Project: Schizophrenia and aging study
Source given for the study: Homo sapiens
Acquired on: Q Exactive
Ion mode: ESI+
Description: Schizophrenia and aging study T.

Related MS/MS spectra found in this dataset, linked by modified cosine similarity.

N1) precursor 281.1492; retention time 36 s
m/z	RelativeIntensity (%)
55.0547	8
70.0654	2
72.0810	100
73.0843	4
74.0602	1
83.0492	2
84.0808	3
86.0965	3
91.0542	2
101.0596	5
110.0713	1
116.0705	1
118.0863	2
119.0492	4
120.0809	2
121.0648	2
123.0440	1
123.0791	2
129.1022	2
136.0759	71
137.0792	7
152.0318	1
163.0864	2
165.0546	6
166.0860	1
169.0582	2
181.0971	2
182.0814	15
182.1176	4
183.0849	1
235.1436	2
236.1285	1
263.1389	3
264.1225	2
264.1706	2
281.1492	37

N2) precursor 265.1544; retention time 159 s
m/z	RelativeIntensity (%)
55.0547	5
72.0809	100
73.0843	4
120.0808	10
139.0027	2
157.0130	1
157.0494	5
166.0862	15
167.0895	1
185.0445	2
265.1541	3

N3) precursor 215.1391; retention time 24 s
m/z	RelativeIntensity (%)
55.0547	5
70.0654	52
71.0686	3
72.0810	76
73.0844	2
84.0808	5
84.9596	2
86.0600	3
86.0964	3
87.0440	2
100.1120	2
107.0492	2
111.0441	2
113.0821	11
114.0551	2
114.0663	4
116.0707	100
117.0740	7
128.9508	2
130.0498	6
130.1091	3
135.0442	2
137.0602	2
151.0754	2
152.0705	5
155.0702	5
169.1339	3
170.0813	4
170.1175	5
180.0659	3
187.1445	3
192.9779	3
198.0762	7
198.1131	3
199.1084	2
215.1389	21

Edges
N2 to N1: +15.9948, +O
N3 to N1: +66.0101, +C4H2O

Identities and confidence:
N1: Level 3: C14H20N2O4 | [M+H]+ | Val-Tyr or isomer | Oc1ccc(CC(NC(=O)C(N)C(C)C)C(=O)O)cc1 Could also be Tyrosyl-Valine (CC(C)C(NC(=O)C(N)Cc1ccc(O)cc1)C(=O)O). (Organic acids and derivatives / Carboxylic acids and derivatives)
N2: Level 2: Valylphenylalanine | C14H20N2O3 | [M+H]+ | CC(C)C(N)C(=O)NC(Cc1ccccc1)C(=O)O. (Organic acids and derivatives > Carboxylic acids and derivatives)
N3: Level 3: C10H18N2O3 | [M+H]+ | Valylproline or isomer | CC(C)C(N)C(=O)N1CCCC1C(=O)O. Class: Organic acids and derivatives > Carboxylic acids and derivatives.
